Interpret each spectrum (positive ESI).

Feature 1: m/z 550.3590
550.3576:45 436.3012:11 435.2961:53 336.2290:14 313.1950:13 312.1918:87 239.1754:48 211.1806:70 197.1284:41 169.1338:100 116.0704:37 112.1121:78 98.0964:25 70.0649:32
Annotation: Likely formula C28H47N5O6 ([M+H]+, ion C28H48N5O6+). Likely class: Carboxylic acids and derivatives. (p = 0.96). It comes off at 367 s.

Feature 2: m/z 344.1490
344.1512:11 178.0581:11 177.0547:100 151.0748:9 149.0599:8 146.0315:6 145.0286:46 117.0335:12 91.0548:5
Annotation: n-feruloyl-3-methoxytyramine, C19H21NO5, [M+H]+, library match (level 2). SMILES COc1cc(C=CC(O)=NCCc2ccc(O)c(OC)c2)ccc1O. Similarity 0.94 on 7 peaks. It comes off at 390 s.

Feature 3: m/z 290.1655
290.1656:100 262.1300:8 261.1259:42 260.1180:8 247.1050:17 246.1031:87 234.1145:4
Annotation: Likely formula C19H19N3 ([M+H]+, ion C19H20N3+). (p = 0.88). It comes off at 435 s.

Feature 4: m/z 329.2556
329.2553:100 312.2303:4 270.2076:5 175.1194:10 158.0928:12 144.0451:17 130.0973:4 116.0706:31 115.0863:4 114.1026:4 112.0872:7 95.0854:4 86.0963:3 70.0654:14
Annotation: Likely formula C16H32N4O3 ([M+H]+, ion C16H33N4O3+). Likely class: Carboxylic acids and derivatives. (p = 0.96). It comes off at 442 s.

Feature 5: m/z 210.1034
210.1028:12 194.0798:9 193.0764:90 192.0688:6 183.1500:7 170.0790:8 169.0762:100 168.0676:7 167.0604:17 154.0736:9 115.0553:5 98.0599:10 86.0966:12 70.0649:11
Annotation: Ion formula C13H12N3+; adduct and structure open. (p = 1.00). It comes off at 454 s.

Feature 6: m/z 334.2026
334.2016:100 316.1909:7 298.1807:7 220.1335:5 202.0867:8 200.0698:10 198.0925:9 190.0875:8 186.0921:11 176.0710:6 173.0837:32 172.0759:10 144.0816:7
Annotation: Likely formula C19H27NO4 ([M+H]+, ion C19H28NO4+). (p = 0.76). It comes off at 483 s.

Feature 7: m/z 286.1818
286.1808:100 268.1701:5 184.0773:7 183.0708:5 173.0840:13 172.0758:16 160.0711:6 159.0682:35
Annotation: Likely formula C18H23NO2 ([M+H]+, ion C18H24NO2+). Likely class: Quinolines and derivatives. (p = 1.00). It comes off at 494 s.
Structure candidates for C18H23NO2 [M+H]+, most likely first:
- 0.15 CCCCCCC(=O)CCc1cc(=O)c2ccccc2[nH]1 (in silico)
- 0.06 3-methyl-2-octanoyl-1H-quinolin-4-one, CCCCCCCC(=O)c1[nH]c2ccccc2c(=O)c1C
- 0.03 CC(=O)CCCCCCCc1cc(=O)c2ccccc2[nH]1
- 0.76 other

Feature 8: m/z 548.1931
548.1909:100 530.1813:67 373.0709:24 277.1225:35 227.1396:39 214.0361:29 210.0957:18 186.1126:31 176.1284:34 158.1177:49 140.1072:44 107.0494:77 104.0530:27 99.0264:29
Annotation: Likely formula C23H37N3O6S3 ([M+H]+, ion C23H38N3O6S3+). Likely class: Peptidomimetics. (p = 0.98). It comes off at 495 s.

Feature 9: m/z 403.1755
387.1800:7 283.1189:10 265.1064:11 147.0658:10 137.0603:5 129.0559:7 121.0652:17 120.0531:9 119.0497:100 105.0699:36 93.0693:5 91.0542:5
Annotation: Likely formula C22H26O7 ([M+H]+, ion C22H27O7+). Likely class: Benzene and substituted derivatives. (p = 0.96). It comes off at 553 s.
Structure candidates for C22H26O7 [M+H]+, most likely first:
- 0.06 Cc1ccc(C2OC3COC(c4ccc(CO)cc4)OC3C(C(O)CO)O2)cc1 (in silico)
- 0.04 Cc1ccc(C2OCC3OC(c4ccc(CO)cc4)OC(C(O)CO)C3O2)cc1 (in silico)
- 0.04 Cc1ccc(C(=O)OCC(O)C(O)C(O)C2COC(c3ccc(C)cc3)O2)cc1 (in silico)
- 0.86 other

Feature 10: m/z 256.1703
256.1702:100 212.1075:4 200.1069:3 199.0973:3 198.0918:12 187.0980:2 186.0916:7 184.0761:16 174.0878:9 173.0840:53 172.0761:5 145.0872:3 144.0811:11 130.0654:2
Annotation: Ion formula C17H22NO+; adduct and structure open. Likely class: Quinolines and derivatives. (p = 1.00). It comes off at 564 s.

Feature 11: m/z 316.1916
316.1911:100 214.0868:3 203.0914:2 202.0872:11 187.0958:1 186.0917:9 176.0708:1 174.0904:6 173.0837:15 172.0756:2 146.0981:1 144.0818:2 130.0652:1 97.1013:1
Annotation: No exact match. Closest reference: HMHQ, CCCCCCCc1nc2ccccc2c(O)c1C ([M+H]+ 258.1852), shifted by +58.0055 (+C2H2O2). So [M+H]+ of C19H25NO3. The formula is firmer than the structure. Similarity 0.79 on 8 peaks. It comes off at 566 s.

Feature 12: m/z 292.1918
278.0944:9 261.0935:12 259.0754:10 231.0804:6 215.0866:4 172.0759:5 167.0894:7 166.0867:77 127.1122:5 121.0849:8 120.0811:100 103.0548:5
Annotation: [M+H]+ of C17H25NO3. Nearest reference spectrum Phe-C8:0, CCCCCCCC(=O)NC(Cc1ccccc1)C(=O)O; the fit is partial, so an isomer is as likely. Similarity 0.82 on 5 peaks. It comes off at 585 s.

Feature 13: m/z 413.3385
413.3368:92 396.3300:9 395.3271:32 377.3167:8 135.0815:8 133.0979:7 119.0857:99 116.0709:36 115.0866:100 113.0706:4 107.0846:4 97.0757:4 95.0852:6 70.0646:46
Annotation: Likely formula C23H44N2O4 ([M+H]+, ion C23H45N2O4+). Likely class: Carboxylic acids and derivatives. (p = 0.97). It comes off at 626 s.

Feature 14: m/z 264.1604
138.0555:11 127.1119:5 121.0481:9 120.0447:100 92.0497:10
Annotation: Likely formula C15H21NO3 ([M+H]+, ion C15H22NO3+). Likely class: Benzene and substituted derivatives. (p = 0.98). It comes off at 654 s.
Structure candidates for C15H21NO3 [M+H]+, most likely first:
- 0.35 N-octanoylanthranilic acid, CCCCCCCC(=O)Nc1ccccc1C(=O)O
- 0.07 octanoyl 2-aminobenzoate, CCCCCCCC(=O)OC(=O)c1ccccc1N
- 0.58 other

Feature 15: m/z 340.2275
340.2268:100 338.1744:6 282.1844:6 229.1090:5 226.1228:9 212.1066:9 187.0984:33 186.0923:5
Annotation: Likely formula C22H29NO2 ([M+H]+, ion C22H30NO2+). Likely class: Quinolines and derivatives. (p = 0.92). It comes off at 676 s.

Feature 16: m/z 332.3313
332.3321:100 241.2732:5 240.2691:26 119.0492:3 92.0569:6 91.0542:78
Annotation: Benzyl-dimethyl-tetradecylammonium, CCCCCCCCCCCCCC[N+](C)(C)Cc1ccccc1 or a close isomer (C23H42N, [M]+). Likely class: Benzene and substituted derivatives. (p = 0.94). It comes off at 766 s.
Structure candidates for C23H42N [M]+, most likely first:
- 0.94 Benzyl-dimethyl-tetradecylammonium, CCCCCCCCCCCCCC[N+](C)(C)Cc1ccccc1
- 0.06 other

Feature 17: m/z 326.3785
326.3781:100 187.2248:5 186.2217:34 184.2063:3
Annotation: Didecyl-dimethylammonium, CCCCCCCCCC[N+](C)(C)CCCCCCCCCC or a close isomer (C22H48N, [M]+). Likely class: Organonitrogen compounds. (p = 0.96). It comes off at 809 s.
Structure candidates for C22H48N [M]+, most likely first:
- 0.96 Didecyl-dimethylammonium, CCCCCCCCCC[N+](C)(C)CCCCCCCCCC
- 0.04 other

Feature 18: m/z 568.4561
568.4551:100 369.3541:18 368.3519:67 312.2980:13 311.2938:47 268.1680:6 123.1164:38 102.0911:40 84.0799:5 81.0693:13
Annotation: Likely formula C33H61NO6 ([M+H]+, ion C33H62NO6+). Likely class: Fatty Acyls. (p = 0.96). It comes off at 885 s.
Structure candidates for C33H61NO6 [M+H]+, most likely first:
- 0.22 CCCCCCCCCCCCCCCCCC(=O)OCCN1C(C)(C)CC(OC(=O)CCC(=O)O)CC1(C)C (in silico)
- 0.78 other

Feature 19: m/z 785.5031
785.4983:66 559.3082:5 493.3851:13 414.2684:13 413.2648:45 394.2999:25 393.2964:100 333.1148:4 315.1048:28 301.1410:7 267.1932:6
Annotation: Likely formula C40H74O13 ([M+Na]+, ion C40H74NaO13+). Likely class: Fatty Acyls. (p = 0.99). It comes off at 1071 s.
Structure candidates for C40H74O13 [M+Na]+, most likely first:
- 0.31 CCCCCCCCCCCC(CC(=O)O)OC(=O)CC(CCCCCCCCCCC)OC1OC(C)C(O)C(O)C1OC1OC(C)C(O)C(O)C1O
- 0.03 CCCCCCCCCCCC(O)CC(=O)C(C(=O)O)(C(O)CCCCCCCCCCC)C1OC(C)C(O)C(O)C1OC1OC(C)C(O)C(O)C1O
- 0.66 other

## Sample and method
Sample origin: Burkholderia thailandensis
Acquired on: impact II
Material: bacterial culture extract
Extract: ethyl acetate (100%)
Keywords: microbeMAAST, Burkholderia, Virbrio
Accession: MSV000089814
